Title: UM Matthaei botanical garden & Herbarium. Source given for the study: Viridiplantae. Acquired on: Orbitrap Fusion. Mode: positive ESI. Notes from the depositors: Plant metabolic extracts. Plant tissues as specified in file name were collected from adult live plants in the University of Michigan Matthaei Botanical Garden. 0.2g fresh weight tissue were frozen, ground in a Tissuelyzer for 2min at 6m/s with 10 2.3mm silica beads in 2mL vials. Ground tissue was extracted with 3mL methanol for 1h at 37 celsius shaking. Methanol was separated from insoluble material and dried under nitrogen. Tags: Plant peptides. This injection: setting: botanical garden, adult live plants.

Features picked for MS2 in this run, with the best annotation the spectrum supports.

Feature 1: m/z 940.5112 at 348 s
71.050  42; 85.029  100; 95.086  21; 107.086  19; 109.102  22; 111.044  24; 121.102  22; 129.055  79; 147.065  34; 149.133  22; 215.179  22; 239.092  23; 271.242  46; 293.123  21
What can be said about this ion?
Hexsose-deoxyHexose + Hexsose-deoxyHexose + C20H32, C=CC(C)(CCC=C(C)CCC=C(C)CCC=C(C)COC1OC(COC2OC(C)C(O)C(O)C2O)C(O)C(O)C1O)OC1OC(CO)C(OC2OC(C)C(O)C(O)C2O)C(O)C1O or a close isomer (C44H74O20, [M+NH4]+). Likely class: Prenol lipids. Estimated probability 0.96.
Peak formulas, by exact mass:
  m/z 71.050 C4H7O+
  m/z 85.029 C4H5O2+
  m/z 95.086 C7H11+
  m/z 107.086 C8H11+
  m/z 109.102 C8H13+
  m/z 111.044 C6H7O2+
  m/z 121.102 C9H13+
  m/z 129.055 C6H9O3+
  m/z 147.065 C6H11O4+
  m/z 149.133 C11H17+
  m/z 215.179 C16H23+
  m/z 239.092 C12H15O5+
  m/z 271.242 C20H31+
  m/z 293.123 C12H21O8+

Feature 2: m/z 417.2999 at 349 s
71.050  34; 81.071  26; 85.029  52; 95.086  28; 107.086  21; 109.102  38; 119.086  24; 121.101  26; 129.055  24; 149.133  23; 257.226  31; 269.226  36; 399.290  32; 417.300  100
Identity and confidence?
The ion is C26H41O4+. Estimated probability 0.99.
Peak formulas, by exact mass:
  m/z 71.050 C4H7O+
  m/z 81.071 C6H9+
  m/z 85.029 C4H5O2+
  m/z 95.086 C7H11+
  m/z 107.086 C8H11+
  m/z 109.102 C8H13+
  m/z 119.086 C9H11+
  m/z 121.101 C9H13+
  m/z 129.055 C6H9O3+
  m/z 149.133 C11H17+
  m/z 257.226 C19H29+ (C7H12O4 lost)
  m/z 269.226 C20H29+ (C6H12O4 lost)
  m/z 399.290 C26H39O3+ (H2O lost)
  m/z 417.300 precursor

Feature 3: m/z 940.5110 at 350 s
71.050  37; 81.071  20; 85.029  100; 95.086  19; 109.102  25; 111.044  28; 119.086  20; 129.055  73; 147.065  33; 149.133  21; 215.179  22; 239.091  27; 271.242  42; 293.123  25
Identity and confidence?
Hexsose-deoxyHexose + Hexsose-deoxyHexose + C20H32, C=CC(C)(CCC=C(C)CCC=C(C)CCC=C(C)COC1OC(COC2OC(C)C(O)C(O)C2O)C(O)C(O)C1O)OC1OC(CO)C(OC2OC(C)C(O)C(O)C2O)C(O)C1O or a close isomer (C44H74O20, [M+NH4]+). Estimated probability 0.96.
Peak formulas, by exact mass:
  m/z 71.050 C4H7O+
  m/z 81.071 C6H9+
  m/z 85.029 C4H5O2+
  m/z 95.086 C7H11+
  m/z 109.102 C8H13+
  m/z 111.044 C6H7O2+
  m/z 119.086 C9H11+
  m/z 129.055 C6H9O3+
  m/z 147.065 C6H11O4+
  m/z 149.133 C11H17+
  m/z 215.179 C16H23+
  m/z 239.091 C12H15O5+
  m/z 271.242 C20H31+
  m/z 293.123 C12H21O8+

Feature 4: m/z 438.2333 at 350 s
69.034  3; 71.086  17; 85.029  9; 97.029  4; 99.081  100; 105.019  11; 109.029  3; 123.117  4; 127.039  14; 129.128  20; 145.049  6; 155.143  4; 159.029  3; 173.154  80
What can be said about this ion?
C19H36NO10+; most likely C19H32O10 as [M+NH4]+. No structure assigned. Estimated probability 0.98.
Peak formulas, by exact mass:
  m/z 71.086 C5H11+
  m/z 85.029 C4H5O2+
  m/z 97.029 C5H5O2+
  m/z 99.081 C6H11O+
  m/z 105.019 C3H5O4+
  m/z 127.039 C6H7O3+
  m/z 129.128 C8H17O+
  m/z 145.049 C6H9O4+
  m/z 155.143 C10H19O+
  m/z 173.154 C10H21O2+

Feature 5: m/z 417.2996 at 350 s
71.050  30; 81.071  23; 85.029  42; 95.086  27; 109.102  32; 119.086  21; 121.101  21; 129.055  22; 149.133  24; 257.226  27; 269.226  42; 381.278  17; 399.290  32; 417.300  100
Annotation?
The ion is C26H41O4+. Estimated probability 0.99.
Peak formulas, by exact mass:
  m/z 71.050 C4H7O+
  m/z 81.071 C6H9+
  m/z 85.029 C4H5O2+
  m/z 95.086 C7H11+
  m/z 109.102 C8H13+
  m/z 119.086 C9H11+
  m/z 121.101 C9H13+
  m/z 129.055 C6H9O3+
  m/z 149.133 C11H17+
  m/z 257.226 C19H29+ (C7H12O4 lost)
  m/z 269.226 C20H29+ (C6H12O4 lost)
  m/z 381.278 C26H37O2+ (2 H2O lost)
  m/z 399.290 C26H39O3+ (H2O lost)
  m/z 417.300 precursor

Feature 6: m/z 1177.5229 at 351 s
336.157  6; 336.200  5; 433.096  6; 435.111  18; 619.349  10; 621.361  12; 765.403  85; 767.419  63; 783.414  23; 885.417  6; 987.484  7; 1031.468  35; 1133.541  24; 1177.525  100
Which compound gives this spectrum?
Unassigned.

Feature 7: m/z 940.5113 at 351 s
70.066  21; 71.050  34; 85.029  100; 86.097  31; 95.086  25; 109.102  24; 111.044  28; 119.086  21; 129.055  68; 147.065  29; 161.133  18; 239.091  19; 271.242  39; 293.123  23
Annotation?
The ion is C44H78NO20+. Estimated probability 1.00.
Peak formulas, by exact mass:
  m/z 71.050 C4H7O+
  m/z 85.029 C4H5O2+
  m/z 95.086 C7H11+
  m/z 109.102 C8H13+
  m/z 111.044 C6H7O2+
  m/z 119.086 C9H11+
  m/z 129.055 C6H9O3+
  m/z 147.065 C6H11O4+
  m/z 161.133 C12H17+
  m/z 239.091 C12H15O5+
  m/z 271.242 C20H31+
  m/z 293.123 C12H21O8+

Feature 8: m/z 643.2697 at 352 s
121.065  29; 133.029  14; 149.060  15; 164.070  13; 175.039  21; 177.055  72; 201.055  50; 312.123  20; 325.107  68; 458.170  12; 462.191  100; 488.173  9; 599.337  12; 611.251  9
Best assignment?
Unknown.

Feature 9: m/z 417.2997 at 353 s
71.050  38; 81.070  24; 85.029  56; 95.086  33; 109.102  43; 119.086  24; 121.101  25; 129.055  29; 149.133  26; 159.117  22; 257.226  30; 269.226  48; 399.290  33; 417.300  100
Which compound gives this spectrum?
The ion is C26H41O4+. Estimated probability 0.99.
Peak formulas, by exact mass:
  m/z 71.050 C4H7O+
  m/z 81.070 C6H9+
  m/z 85.029 C4H5O2+
  m/z 95.086 C7H11+
  m/z 109.102 C8H13+
  m/z 119.086 C9H11+
  m/z 121.101 C9H13+
  m/z 129.055 C6H9O3+
  m/z 149.133 C11H17+
  m/z 159.117 C12H15+
  m/z 257.226 C19H29+ (C7H12O4 lost)
  m/z 269.226 C20H29+ (C6H12O4 lost)
  m/z 399.290 C26H39O3+ (H2O lost)
  m/z 417.300 precursor

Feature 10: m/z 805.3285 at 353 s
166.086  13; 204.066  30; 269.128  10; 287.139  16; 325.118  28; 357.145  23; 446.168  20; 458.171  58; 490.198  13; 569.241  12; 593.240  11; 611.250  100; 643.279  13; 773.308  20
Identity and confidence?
C41H48N4O13, [M+H]+: Ep-PxB-5 or an isomer (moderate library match). C=CC1=C(C)C(=Cc2[nH]c(C3c4[nH]c(Cc5[nH]c(C=O)c(C)c5CCOC5OC(CO)C(O)C(O)C5O)c(C)c4C(=O)C3C(=O)OC)c(CCC(=O)O)c2C)NC1=O.
Peak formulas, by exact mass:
  m/z 166.086 C9H12NO2+
  m/z 204.066 C11H10NO3+
  m/z 269.128 C16H17N2O2+
  m/z 287.139 C16H19N2O3+
  m/z 325.118 C18H17N2O4+
  m/z 357.145 C19H21N2O5+
  m/z 446.168 C22H26N2O8+•
  m/z 458.171 C26H24N3O5+
  m/z 490.198 C27H28N3O6+
  m/z 643.279 C35H39N4O8+ (C6H10O5 lost)

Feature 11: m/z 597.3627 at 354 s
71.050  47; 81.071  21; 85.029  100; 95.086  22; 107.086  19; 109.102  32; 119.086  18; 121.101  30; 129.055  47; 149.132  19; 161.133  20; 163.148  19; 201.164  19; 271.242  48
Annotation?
The ion is C32H53O10+. Estimated probability 1.00.
Peak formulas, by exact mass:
  m/z 71.050 C4H7O+
  m/z 81.071 C6H9+
  m/z 85.029 C4H5O2+
  m/z 95.086 C7H11+
  m/z 107.086 C8H11+
  m/z 109.102 C8H13+
  m/z 119.086 C9H11+
  m/z 121.101 C9H13+
  m/z 129.055 C6H9O3+
  m/z 149.132 C11H17+
  m/z 161.133 C12H17+
  m/z 163.148 C12H19+
  m/z 201.164 C15H21+
  m/z 271.242 C20H31+

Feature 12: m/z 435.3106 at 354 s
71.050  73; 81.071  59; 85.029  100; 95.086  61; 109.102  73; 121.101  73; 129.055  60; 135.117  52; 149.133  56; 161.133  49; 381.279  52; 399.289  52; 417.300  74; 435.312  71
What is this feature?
The ion is C26H43O5+. Estimated probability 0.98.
Peak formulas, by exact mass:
  m/z 71.050 C4H7O+
  m/z 81.071 C6H9+
  m/z 85.029 C4H5O2+
  m/z 95.086 C7H11+
  m/z 109.102 C8H13+
  m/z 121.101 C9H13+
  m/z 129.055 C6H9O3+
  m/z 135.117 C10H15+
  m/z 149.133 C11H17+
  m/z 161.133 C12H17+
  m/z 381.279 C26H37O2+ (3 H2O lost)
  m/z 399.289 C26H39O3+ (2 H2O lost)
  m/z 417.300 C26H41O4+ (H2O lost)
  m/z 435.312 precursor

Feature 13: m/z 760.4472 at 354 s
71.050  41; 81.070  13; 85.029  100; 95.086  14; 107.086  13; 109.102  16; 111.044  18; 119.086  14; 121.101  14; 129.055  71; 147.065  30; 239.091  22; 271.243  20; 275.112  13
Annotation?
C38H66NO14+; most likely C38H62O14 as [M+NH4]+. No structure assigned. Estimated probability 1.00.
Peak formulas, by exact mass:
  m/z 71.050 C4H7O+
  m/z 81.070 C6H9+
  m/z 85.029 C4H5O2+
  m/z 95.086 C7H11+
  m/z 107.086 C8H11+
  m/z 109.102 C8H13+
  m/z 111.044 C6H7O2+
  m/z 119.086 C9H11+
  m/z 121.101 C9H13+
  m/z 129.055 C6H9O3+
  m/z 147.065 C6H11O4+
  m/z 239.091 C12H15O5+
  m/z 271.243 C20H31+
  m/z 275.112 C12H19O7+

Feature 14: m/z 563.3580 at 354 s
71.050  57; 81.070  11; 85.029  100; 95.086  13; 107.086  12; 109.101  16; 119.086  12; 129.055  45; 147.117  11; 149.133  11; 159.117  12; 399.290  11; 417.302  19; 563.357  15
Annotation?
The ion is C32H51O8+. Estimated probability 0.97.
Peak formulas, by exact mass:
  m/z 71.050 C4H7O+
  m/z 81.070 C6H9+
  m/z 85.029 C4H5O2+
  m/z 95.086 C7H11+
  m/z 107.086 C8H11+
  m/z 109.101 C8H13+
  m/z 119.086 C9H11+
  m/z 129.055 C6H9O3+
  m/z 147.117 C11H15+
  m/z 149.133 C11H17+
  m/z 159.117 C12H15+
  m/z 399.290 C26H39O3+ (C6H12O5 lost)
  m/z 417.302 C26H41O4+ (C6H10O4 lost)
  m/z 563.357 precursor

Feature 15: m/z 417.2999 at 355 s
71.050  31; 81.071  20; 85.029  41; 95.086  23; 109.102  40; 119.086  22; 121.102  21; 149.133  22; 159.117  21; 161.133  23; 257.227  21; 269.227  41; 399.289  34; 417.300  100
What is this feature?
The ion is C26H41O4+. Estimated probability 0.99.
Peak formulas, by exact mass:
  m/z 71.050 C4H7O+
  m/z 81.071 C6H9+
  m/z 85.029 C4H5O2+
  m/z 95.086 C7H11+
  m/z 109.102 C8H13+
  m/z 119.086 C9H11+
  m/z 121.102 C9H13+
  m/z 149.133 C11H17+
  m/z 159.117 C12H15+
  m/z 161.133 C12H17+
  m/z 257.227 C19H29+ (C7H12O4 lost)
  m/z 269.227 C20H29+ (C6H12O4 lost)
  m/z 399.289 C26H39O3+ (H2O lost)
  m/z 417.300 precursor

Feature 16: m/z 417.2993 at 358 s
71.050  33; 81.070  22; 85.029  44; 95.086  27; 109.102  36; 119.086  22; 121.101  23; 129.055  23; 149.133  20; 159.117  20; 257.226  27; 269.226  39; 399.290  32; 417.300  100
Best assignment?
The ion is C26H41O4+. Estimated probability 0.99.
Peak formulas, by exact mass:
  m/z 71.050 C4H7O+
  m/z 81.070 C6H9+
  m/z 85.029 C4H5O2+
  m/z 95.086 C7H11+
  m/z 109.102 C8H13+
  m/z 119.086 C9H11+
  m/z 121.101 C9H13+
  m/z 129.055 C6H9O3+
  m/z 149.133 C11H17+
  m/z 159.117 C12H15+
  m/z 257.226 C19H29+ (C7H12O4 lost)
  m/z 269.226 C20H29+ (C6H12O4 lost)
  m/z 399.290 C26H39O3+ (H2O lost)
  m/z 417.300 precursor

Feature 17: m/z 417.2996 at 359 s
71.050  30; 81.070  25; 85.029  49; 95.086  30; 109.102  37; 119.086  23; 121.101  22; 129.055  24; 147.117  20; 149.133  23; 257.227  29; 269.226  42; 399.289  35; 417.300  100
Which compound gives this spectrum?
The ion is C26H41O4+. Estimated probability 0.99.
Peak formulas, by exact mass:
  m/z 71.050 C4H7O+
  m/z 81.070 C6H9+
  m/z 85.029 C4H5O2+
  m/z 95.086 C7H11+
  m/z 109.102 C8H13+
  m/z 119.086 C9H11+
  m/z 121.101 C9H13+
  m/z 129.055 C6H9O3+
  m/z 147.117 C11H15+
  m/z 149.133 C11H17+
  m/z 257.227 C19H29+ (C7H12O4 lost)
  m/z 269.226 C20H29+ (C6H12O4 lost)
  m/z 399.289 C26H39O3+ (H2O lost)
  m/z 417.300 precursor

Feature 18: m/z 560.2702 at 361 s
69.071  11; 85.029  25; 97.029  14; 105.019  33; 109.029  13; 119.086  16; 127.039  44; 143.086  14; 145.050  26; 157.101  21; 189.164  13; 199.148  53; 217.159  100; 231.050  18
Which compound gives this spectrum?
C26H42NO12+; most likely C26H38O12 as [M+NH4]+. No structure assigned. Estimated probability 0.99.
Peak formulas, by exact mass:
  m/z 69.071 C5H9+
  m/z 85.029 C4H5O2+
  m/z 97.029 C5H5O2+
  m/z 105.019 C3H5O4+
  m/z 109.029 C6H5O2+
  m/z 119.086 C9H11+
  m/z 127.039 C6H7O3+
  m/z 143.086 C11H11+
  m/z 145.050 C6H9O4+
  m/z 157.101 C12H13+
  m/z 189.164 C14H21+
  m/z 199.148 C15H19+
  m/z 217.159 C15H21O+
  m/z 231.050 C9H11O7+

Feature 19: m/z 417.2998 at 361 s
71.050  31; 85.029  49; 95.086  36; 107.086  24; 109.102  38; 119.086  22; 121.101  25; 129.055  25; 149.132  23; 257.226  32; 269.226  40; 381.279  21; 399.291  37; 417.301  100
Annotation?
The ion is C26H41O4+. Estimated probability 0.99.
Peak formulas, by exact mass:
  m/z 71.050 C4H7O+
  m/z 85.029 C4H5O2+
  m/z 95.086 C7H11+
  m/z 107.086 C8H11+
  m/z 109.102 C8H13+
  m/z 119.086 C9H11+
  m/z 121.101 C9H13+
  m/z 129.055 C6H9O3+
  m/z 149.132 C11H17+
  m/z 257.226 C19H29+ (C7H12O4 lost)
  m/z 269.226 C20H29+ (C6H12O4 lost)
  m/z 381.279 C26H37O2+ (2 H2O lost)
  m/z 399.291 C26H39O3+ (H2O lost)
  m/z 417.301 precursor

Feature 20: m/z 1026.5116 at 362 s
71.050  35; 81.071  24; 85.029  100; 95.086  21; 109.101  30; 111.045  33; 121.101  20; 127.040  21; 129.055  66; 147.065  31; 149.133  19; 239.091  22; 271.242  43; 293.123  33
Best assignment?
The ion is C47H80NO23+. Likely class: Prenol lipids. Estimated probability 1.00.
Peak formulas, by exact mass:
  m/z 71.050 C4H7O+
  m/z 81.071 C6H9+
  m/z 85.029 C4H5O2+
  m/z 95.086 C7H11+
  m/z 109.101 C8H13+
  m/z 111.045 C6H7O2+
  m/z 121.101 C9H13+
  m/z 127.040 C6H7O3+
  m/z 129.055 C6H9O3+
  m/z 147.065 C6H11O4+
  m/z 149.133 C11H17+
  m/z 239.091 C12H15O5+
  m/z 271.242 C20H31+
  m/z 293.123 C12H21O8+
